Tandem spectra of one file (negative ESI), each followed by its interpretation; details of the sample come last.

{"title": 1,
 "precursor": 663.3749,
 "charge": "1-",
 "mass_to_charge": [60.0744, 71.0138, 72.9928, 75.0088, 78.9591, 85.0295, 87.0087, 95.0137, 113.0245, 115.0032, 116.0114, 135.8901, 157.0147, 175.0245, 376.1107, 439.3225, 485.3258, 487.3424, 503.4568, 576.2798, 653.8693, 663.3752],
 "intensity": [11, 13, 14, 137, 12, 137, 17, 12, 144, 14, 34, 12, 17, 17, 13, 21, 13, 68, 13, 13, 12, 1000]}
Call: C36H55O11-; most likely C36H56O11 as [M-H]-. No structure assigned. Likely class: Prenol lipids. (p = 0.96). It comes off at 673 s. Energy setting: 30.
Peak formulas, by exact mass: 663.3752 precursor | 487.3424 C30H47O5- loss of C6H8O6 | 485.3258 C30H45O5- loss of C6H10O6 | 439.3225 C29H43O3- | 175.0245 C6H7O6- | 157.0147 C6H5O5- | 115.0032 C4H3O4- | 113.0245 C5H5O3- | 95.0137 C5H3O2- | 87.0087 C3H3O3- | 85.0295 C4H5O2- | 75.0088 C2H3O3- | 72.9928 C2HO3- | 71.0138 C3H3O2-

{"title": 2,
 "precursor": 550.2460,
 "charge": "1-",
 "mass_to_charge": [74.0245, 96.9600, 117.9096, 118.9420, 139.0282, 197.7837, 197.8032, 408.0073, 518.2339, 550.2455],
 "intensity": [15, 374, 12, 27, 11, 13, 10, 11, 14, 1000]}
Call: C26H41NNaO8S-; most likely C26H43NO8S as [M+Na-2H]-. No structure assigned. Likely class: Steroids and steroid derivatives. Another ion of the same compound would help confirm this. (p = 0.92). It comes off at 674 s. Energy setting: 30.
Peak formulas, by exact mass: 550.2455 precursor | 96.9600 HO4S- | 74.0245 C2H4NO2-

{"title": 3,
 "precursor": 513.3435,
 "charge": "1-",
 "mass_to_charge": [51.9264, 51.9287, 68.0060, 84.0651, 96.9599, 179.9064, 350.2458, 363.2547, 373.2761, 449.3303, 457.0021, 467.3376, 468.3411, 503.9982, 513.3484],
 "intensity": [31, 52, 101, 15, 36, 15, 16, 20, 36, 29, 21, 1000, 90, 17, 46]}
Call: Ion formula C28H49O8-; adduct and structure open. Likely class: Steroids and steroid derivatives. (p = 1.00). It comes off at 675 s. Energy setting: 30.
Peak formulas, by exact mass: 513.3484 precursor | 467.3376 C27H47O6- loss of CH2O2

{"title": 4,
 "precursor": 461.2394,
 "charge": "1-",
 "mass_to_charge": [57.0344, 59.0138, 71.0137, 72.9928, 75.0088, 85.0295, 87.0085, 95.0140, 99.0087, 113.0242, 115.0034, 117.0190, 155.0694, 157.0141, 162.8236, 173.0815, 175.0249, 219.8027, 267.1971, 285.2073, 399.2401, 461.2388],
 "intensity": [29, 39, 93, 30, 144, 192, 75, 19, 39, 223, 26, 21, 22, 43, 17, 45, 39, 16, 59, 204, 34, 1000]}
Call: Ion formula C22H37O10-; adduct and structure open. (p = 1.00). It comes off at 675 s. Energy setting: 30.
Peak formulas, by exact mass: 461.2388 precursor | 285.2073 C16H29O4- loss of C6H8O6 | 267.1971 C16H27O3- loss of C6H10O7 | 175.0249 C6H7O6- | 173.0815 C8H13O4- | 157.0141 C6H5O5- | 117.0190 C4H5O4- | 115.0034 C4H3O4- | 113.0242 C5H5O3- | 99.0087 C4H3O3- | 95.0140 C5H3O2- | 87.0085 C3H3O3- | 85.0295 C4H5O2- | 75.0088 C2H3O3- | 72.9928 C2HO3- | 71.0137 C3H3O2- | 59.0138 C2H3O2- | 57.0344 C3H5O-

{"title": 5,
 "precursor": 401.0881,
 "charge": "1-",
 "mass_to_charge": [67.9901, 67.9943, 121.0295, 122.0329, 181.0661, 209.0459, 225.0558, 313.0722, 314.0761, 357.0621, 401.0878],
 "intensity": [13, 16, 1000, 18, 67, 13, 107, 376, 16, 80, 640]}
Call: Tentative composition C20H17O9-. (p = 0.66). It comes off at 676 s. Energy setting: 30.
Peak formulas, by exact mass: 401.0878 precursor | 357.0621 C18H13O8- loss of C2H4O | 313.0722 C17H13O6- loss of C3H4O3 | 225.0558 C14H9O3- loss of C6H8O6 | 181.0661 C13H9O- | 121.0295 C7H5O2-
Possible structures for C20H18O9 [M-H]- (probability): O=C(O)c1ccc(C(=O)OCCOC(=O)c2ccc(C(=O)OCCO)cc2)cc1, p=0.34 | O=C(O)c1ccc(C(=O)OCCOCCOC(=O)c2ccc(C(=O)O)cc2)cc1, p=0.08 | something else, p=0.58

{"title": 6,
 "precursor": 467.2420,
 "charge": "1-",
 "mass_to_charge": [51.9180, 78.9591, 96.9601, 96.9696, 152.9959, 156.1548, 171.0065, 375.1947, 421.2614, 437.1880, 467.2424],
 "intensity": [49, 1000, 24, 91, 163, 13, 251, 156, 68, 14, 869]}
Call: C21H40O9P-; most likely C21H41O9P as [M-H]-. No structure assigned. (p = 0.71). It comes off at 676 s. Energy setting: 30.
Peak formulas, by exact mass: 467.2424 precursor | 375.1947 C18H32O6P- loss of C3H8O3 | 171.0065 C3H8O6P- | 152.9959 C3H6O5P- | 96.9696 H2O4P- | 78.9591 O3P-

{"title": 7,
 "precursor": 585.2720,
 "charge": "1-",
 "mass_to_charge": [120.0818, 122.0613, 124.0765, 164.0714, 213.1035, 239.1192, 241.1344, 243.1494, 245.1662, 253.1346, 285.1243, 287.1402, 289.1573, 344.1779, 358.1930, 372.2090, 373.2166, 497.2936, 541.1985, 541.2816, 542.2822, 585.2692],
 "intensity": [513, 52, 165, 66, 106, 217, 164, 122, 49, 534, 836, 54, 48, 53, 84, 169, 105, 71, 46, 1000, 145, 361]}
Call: C33H37N4O6-; most likely C33H38N4O6 as [M-H]-. No structure assigned. Likely class: Tetrapyrroles and derivatives. (p = 0.99). It comes off at 678 s. Energy setting: 30.
Peak formulas, by exact mass: 585.2692 precursor | 541.2816 C32H37N4O4- loss of CO2 | 373.2166 C26H29O2- | 358.1930 C23H24N3O- | 287.1402 C16H19N2O3- | 285.1243 C16H17N2O3- | 253.1346 C16H17N2O- | 245.1662 C15H21N2O- | 243.1494 C15H19N2O- | 241.1344 C15H17N2O- | 239.1192 C15H15N2O- | 213.1035 C13H13N2O- | 164.0714 C9H10NO2- | 124.0765 C7H10NO- | 122.0613 C7H8NO- | 120.0818 C8H10N-
Possible structures for C33H38N4O6 [M-H]- (probability): C=CC1=C(C)C(=O)NC1=Cc1[nH]c(Cc2[nH]c(CC3NC(=O)C(C=C)=C3C)c(C)c2CCC(=O)O)c(CCC(=O)O)c1C, p=0.30 | something else, p=0.70

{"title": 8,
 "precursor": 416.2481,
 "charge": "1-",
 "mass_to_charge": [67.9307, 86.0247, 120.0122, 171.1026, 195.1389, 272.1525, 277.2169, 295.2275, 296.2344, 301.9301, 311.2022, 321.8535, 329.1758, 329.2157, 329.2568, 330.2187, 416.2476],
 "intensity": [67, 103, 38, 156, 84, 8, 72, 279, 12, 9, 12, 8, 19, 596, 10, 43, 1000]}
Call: Ion formula C21H38NO5S-; adduct and structure open. Likely class: Fatty Acyls. (p = 0.99). It comes off at 682 s. Energy setting: 30.
Peak formulas, by exact mass: 416.2476 precursor | 329.2157 C18H33O3S- loss of C3H5NO2 | 295.2275 C18H31O3- loss of C3H7NO2S | 277.2169 C18H29O2- loss of C3H9NO3S | 195.1389 C12H19O2- | 171.1026 C9H15O3- | 120.0122 C3H6NO2S- | 86.0247 C3H4NO2-

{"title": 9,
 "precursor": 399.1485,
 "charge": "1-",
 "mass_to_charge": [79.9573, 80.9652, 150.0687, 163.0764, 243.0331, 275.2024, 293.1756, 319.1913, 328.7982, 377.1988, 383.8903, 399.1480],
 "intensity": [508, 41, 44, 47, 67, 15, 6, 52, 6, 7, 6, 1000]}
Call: C19H27O7S-; most likely C19H28O7S as [M-H]-. No structure assigned. Likely class: Benzopyrans. (p = 0.98). It comes off at 682 s. Energy setting: 30.
Peak formulas, by exact mass: 399.1480 precursor | 319.1913 C19H27O4- loss of SO3 | 243.0331 C10H11O5S- loss of C9H16O2 | 163.0764 C10H11O2- | 80.9652 HO3S-
Possible structures for C19H28O7S [M-H]- (probability): Cc1c(C)c2c(c(C)c1OS(=O)(=O)O)CCC(C)(CCCC(C)C(=O)O)O2 (in silico), p=0.23 | something else, p=0.77

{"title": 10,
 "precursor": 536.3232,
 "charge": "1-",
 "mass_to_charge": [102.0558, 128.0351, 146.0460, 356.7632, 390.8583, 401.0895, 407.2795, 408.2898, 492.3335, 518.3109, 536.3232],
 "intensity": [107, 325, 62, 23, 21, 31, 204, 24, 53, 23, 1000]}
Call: Ion formula C29H46NO8-; adduct and structure open. Likely class: Steroids and steroid derivatives. (p = 1.00). It comes off at 682 s. Energy setting: 30.
Peak formulas, by exact mass: 536.3232 precursor | 518.3109 C29H44NO7- loss of H2O | 492.3335 C28H46NO6- loss of CO2 | 408.2898 C27H38NO2- loss of C2H8O6 | 407.2795 C24H39O5- loss of C5H7NO3 | 146.0460 C5H8NO4- | 128.0351 C5H6NO3- | 102.0558 C4H8NO2-

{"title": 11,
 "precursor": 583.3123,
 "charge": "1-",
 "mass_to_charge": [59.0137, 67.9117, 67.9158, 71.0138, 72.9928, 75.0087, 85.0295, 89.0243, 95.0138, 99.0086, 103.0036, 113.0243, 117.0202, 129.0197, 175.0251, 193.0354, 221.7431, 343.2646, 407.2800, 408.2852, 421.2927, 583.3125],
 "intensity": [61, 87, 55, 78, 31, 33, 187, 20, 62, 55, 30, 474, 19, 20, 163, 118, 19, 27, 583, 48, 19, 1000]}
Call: Ion formula C30H47O11-; adduct and structure open. Likely class: Steroids and steroid derivatives. (p = 0.99). It comes off at 685 s. Energy setting: 30.
Peak formulas, by exact mass: 583.3125 precursor | 407.2800 C24H39O5- loss of C6H8O6 | 343.2646 C23H35O2- | 193.0354 C6H9O7- | 175.0251 C6H7O6- | 113.0243 C5H5O3- | 103.0036 C3H3O4- | 99.0086 C4H3O3- | 95.0138 C5H3O2- | 85.0295 C4H5O2- | 75.0087 C2H3O3- | 72.9928 C2HO3- | 71.0138 C3H3O2- | 59.0137 C2H3O2-

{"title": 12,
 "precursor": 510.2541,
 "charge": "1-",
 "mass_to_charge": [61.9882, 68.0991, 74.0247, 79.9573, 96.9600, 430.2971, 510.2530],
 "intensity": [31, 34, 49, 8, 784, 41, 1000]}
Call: C26H40NO7S-; most likely C26H41NO7S as [M-H]-. No structure assigned. Likely class: Steroids and steroid derivatives. (p = 0.99). It comes off at 685 s. Energy setting: 30.
Peak formulas, by exact mass: 510.2530 precursor | 430.2971 C26H40NO4- loss of SO3 | 96.9600 HO4S- | 74.0247 C2H4NO2-
Possible structures for C26H41NO7S [M-H]- (probability): CC(CCC(=O)NCC(=O)O)C1CCC2C3CC=C4CC(OS(=O)(=O)O)CCC4(C)C3CCC12C, p=0.49 | something else, p=0.51

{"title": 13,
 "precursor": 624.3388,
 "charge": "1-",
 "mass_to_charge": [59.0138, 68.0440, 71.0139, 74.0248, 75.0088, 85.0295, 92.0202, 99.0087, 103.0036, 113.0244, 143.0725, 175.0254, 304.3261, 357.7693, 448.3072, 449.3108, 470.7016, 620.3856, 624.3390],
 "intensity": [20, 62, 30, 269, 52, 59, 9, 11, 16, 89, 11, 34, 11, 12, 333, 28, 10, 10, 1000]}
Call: C32H50NO11-; most likely C32H51NO11 as [M-H]-. No structure assigned. Likely class: Steroids and steroid derivatives. (p = 0.97). It comes off at 686 s. Energy setting: 30.
Peak formulas, by exact mass: 624.3390 precursor | 448.3072 C26H42NO5- loss of C6H8O6 | 175.0254 C6H7O6- | 113.0244 C5H5O3- | 103.0036 C3H3O4- | 85.0295 C4H5O2- | 75.0088 C2H3O3- | 74.0248 C2H4NO2- | 71.0139 C3H3O2- | 59.0138 C2H3O2-
Possible structures for C32H51NO11 [M-H]- (probability): Glycochenodeoxycholic acid 3-glucuronide, CC(CCC(=O)NCC(=O)O)C1CCC2C3C(O)CC4CC(OC5OC(C(=O)O)C(O)C(O)C5O)CCC4(C)C3CCC12C, p=0.18 | CC(CCC(=O)NCC(=O)O)C1CCC2C3CCC4CC(OC5OC(C(=O)O)C(O)C(O)C5O)CCC4(C)C3CC(O)C12C (in silico), p=0.04 | something else, p=0.78

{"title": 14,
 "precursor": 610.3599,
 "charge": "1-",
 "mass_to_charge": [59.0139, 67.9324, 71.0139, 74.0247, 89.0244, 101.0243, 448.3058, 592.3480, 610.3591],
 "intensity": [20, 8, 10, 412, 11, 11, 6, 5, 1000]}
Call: Ion formula C32H52NO10-; adduct and structure open. Likely class: Steroids and steroid derivatives. (p = 0.99). It comes off at 688 s. Energy setting: 30.
Peak formulas, by exact mass: 610.3591 precursor | 74.0247 C2H4NO2- | 59.0139 C2H3O2-

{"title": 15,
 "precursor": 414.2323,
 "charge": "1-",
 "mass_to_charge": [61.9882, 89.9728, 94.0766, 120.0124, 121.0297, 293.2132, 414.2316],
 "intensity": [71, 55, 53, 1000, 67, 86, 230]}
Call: C21H36NO5S-; most likely C21H37NO5S as [M-H]-. No structure assigned. (p = 0.96). It comes off at 688 s. Energy setting: 30.
Peak formulas, by exact mass: 414.2316 precursor | 121.0297 C7H5O2- | 120.0124 C3H6NO2S-

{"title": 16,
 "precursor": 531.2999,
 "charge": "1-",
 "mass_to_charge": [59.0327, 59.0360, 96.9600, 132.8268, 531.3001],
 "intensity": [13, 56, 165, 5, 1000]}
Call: C27H47O8S-; most likely C27H48O8S as [M-H]-. No structure assigned. Likely class: Steroids and steroid derivatives. (p = 0.95). It comes off at 689 s. Energy setting: 30.
Peak formulas, by exact mass: 531.3001 precursor | 96.9600 HO4S-
Possible structures for C27H48O8S [M-H]- (probability): CC(C)C(O)CCC(C)C1CC(OS(=O)(=O)O)C2C3CC(O)C4(O)CC(O)CCC4(C)C3CCC12C, p=0.15 | 5b-Cyprinol sulfate, CC(CCCC(CO)COS(=O)(=O)O)C1CCC2C3C(O)CC4CC(O)CCC4(C)C3CC(O)C12C, p=0.09 | CC(C)CCCC(C)C1C(OS(=O)(=O)O)C(O)C2C3CC(O)C4(O)CC(O)CCC4(C)C3CCC21C, p=0.07 | CC(CCCC(C)C1CC(O)C2C3CC(O)C4(O)CC(O)CCC4(C)C3CCC12C)COS(=O)(=O)O, p=0.04 | CC(CO)CCCC(C)C1CC(OS(=O)(=O)O)C2C3CC(O)C4(O)CC(O)CCC4(C)C3CCC12C, p=0.04 | something else, p=0.61

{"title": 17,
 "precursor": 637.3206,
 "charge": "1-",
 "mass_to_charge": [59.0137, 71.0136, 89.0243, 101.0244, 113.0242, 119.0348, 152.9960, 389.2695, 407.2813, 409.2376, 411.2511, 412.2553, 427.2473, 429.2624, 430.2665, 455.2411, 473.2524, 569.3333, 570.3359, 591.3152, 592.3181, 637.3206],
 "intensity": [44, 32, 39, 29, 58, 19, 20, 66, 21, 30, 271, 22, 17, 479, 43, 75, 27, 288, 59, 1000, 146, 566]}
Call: Ion formula C31H50NaO12-; adduct and structure open. Another ion of the same compound would help confirm this. (p = 0.94). It comes off at 690 s. Energy setting: 30.
Peak formulas, by exact mass: 637.3206 precursor | 591.3152 C30H48NaO10- loss of CH2O2 | 569.3333 C30H49O10- loss of CHNaO2 | 455.2411 C25H36NaO6- loss of C6H14O6 | 429.2624 C24H38NaO5- | 411.2511 C24H36NaO4- | 389.2695 C24H37O4- | 113.0242 C5H5O3- | 59.0137 C2H3O2-

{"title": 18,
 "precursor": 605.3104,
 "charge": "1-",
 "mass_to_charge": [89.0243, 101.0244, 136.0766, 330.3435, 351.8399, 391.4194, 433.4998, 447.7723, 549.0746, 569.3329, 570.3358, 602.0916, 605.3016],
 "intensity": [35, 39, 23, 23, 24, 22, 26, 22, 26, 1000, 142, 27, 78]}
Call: C30H50ClO10-; most likely C30H50O10 as [M+Cl]-. No structure assigned. Another ion of the same compound would help confirm this. (p = 0.91). It comes off at 691 s. Energy setting: 30.
Peak formulas, by exact mass: 569.3329 C30H49O10- loss of HCl

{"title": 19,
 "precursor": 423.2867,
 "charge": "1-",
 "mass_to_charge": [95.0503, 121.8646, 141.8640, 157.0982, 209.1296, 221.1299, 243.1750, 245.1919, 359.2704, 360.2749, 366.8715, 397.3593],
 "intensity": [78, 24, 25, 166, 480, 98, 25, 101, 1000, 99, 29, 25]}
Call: Level 4: C23H39N2O5-. It comes off at 692 s. Energy setting: 30.
Peak formulas, by exact mass: 359.2704 C22H35N2O2- loss of CH2O2 + H2O | 245.1919 C17H25O- loss of C6H14N2O4 | 221.1299 C12H17N2O2- | 209.1296 C11H17N2O2- | 157.0982 C7H13N2O2- | 95.0503 C6H7O-

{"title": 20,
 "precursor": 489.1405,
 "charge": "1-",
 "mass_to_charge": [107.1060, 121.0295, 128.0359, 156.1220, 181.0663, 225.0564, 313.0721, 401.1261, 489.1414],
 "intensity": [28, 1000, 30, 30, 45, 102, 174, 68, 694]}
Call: Ion formula C24H25O11-; adduct and structure open. (p = 0.97). It comes off at 693 s. Energy setting: 30.
Peak formulas, by exact mass: 489.1414 precursor | 313.0721 C17H13O6- loss of C7H12O5 | 225.0564 C14H9O3- | 181.0663 C13H9O- | 121.0295 C7H5O2-
Possible structures for C24H26O11 [M-H]- (probability): O=C(OCCO)c1ccc(C(=O)OCCOC(=O)c2ccc(C(=O)OCCOCCO)cc2)cc1, p=0.13 | something else, p=0.87

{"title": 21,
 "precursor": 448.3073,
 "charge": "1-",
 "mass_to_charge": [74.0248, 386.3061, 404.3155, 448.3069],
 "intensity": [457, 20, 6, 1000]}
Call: [M-H]- of C26H43NO5: Glycoursodeoxycholic acid, CC(CCC(=O)NCC(=O)O)C1CCC2C3C(O)CC4CC(O)CCC4(C)C3CCC12C, or an isomer much like it. Likely class: Steroids and steroid derivatives. (p = 0.95). It comes off at 693 s. Energy setting: 30.
Peak formulas, by exact mass: 448.3069 precursor | 386.3061 C25H40NO2- loss of CH2O3 | 74.0248 C2H4NO2-
Possible structures for C26H43NO5 [M-H]- (probability): glycodeoxycholic acid, CC(CCC(=O)NCC(=O)O)C1CCC2C3CCC4CC(O)CCC4(C)C3CC(O)C12C, p=0.30 | Glycoursodeoxycholic acid, CC(CCC(=O)NCC(=O)O)C1CCC2C3C(O)CC4CC(O)CCC4(C)C3CCC12C, p=0.14 | Glycohyodeoxycholic acid, CC(CCC(=O)NCC(=O)O)C1CCC2C3CC(O)C4CC(O)CCC4(C)C3CCC12C, p=0.07 | something else, p=0.49

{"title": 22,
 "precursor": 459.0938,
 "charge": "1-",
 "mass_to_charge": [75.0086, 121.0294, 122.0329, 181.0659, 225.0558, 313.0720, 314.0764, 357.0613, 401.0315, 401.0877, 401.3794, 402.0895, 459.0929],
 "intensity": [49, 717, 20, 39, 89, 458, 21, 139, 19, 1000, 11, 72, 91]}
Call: C22H19O11-; most likely C22H20O11 as [M-H]-. No structure assigned. (p = 0.92). It comes off at 695 s. Energy setting: 30.
Peak formulas, by exact mass: 459.0929 precursor | 401.0877 C20H17O9- loss of C2H2O2 | 357.0613 C18H13O8- loss of C4H6O3 | 313.0720 C17H13O6- loss of C5H6O5 | 225.0558 C14H9O3- | 121.0294 C7H5O2- | 75.0086 C2H3O3-

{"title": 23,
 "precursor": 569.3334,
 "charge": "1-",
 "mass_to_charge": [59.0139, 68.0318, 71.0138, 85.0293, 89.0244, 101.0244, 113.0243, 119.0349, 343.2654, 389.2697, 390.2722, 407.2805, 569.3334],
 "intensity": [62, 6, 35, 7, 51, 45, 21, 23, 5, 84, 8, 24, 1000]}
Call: Ion formula C30H49O10-; adduct and structure open. Likely class: Steroids and steroid derivatives. (p = 1.00). It comes off at 696 s. Energy setting: 30.
Peak formulas, by exact mass: 569.3334 precursor | 407.2805 C24H39O5- loss of C6H10O5 | 389.2697 C24H37O4- loss of C6H12O6 | 119.0349 C4H7O4- | 113.0243 C5H5O3- | 101.0244 C4H5O3- | 89.0244 C3H5O3- | 85.0293 C4H5O2- | 71.0138 C3H3O2- | 59.0139 C2H3O2-

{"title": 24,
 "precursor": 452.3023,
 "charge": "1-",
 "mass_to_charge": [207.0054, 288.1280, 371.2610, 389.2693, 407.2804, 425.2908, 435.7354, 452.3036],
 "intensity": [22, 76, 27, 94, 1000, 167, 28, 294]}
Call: Formula only (level 4): C25H43NO6, [M-H]-. It comes off at 696 s. Energy setting: 30.
Peak formulas, by exact mass: 452.3036 precursor | 425.2908 C24H41O6- loss of HCN | 407.2804 C24H39O5- loss of CH3NO | 389.2693 C24H37O4- loss of CH5NO2

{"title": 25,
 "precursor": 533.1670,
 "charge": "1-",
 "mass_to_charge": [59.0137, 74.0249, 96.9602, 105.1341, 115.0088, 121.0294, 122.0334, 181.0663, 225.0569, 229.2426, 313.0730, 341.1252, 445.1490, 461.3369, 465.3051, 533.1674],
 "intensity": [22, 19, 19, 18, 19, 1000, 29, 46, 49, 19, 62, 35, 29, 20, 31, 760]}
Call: Ion formula C26H29O12-; adduct and structure open. (p = 1.00). It comes off at 696 s. Energy setting: 30.
Peak formulas, by exact mass: 533.1674 precursor | 181.0663 C13H9O- | 121.0294 C7H5O2-

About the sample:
MS platform: Thermo Scientific Q Exactive Plus
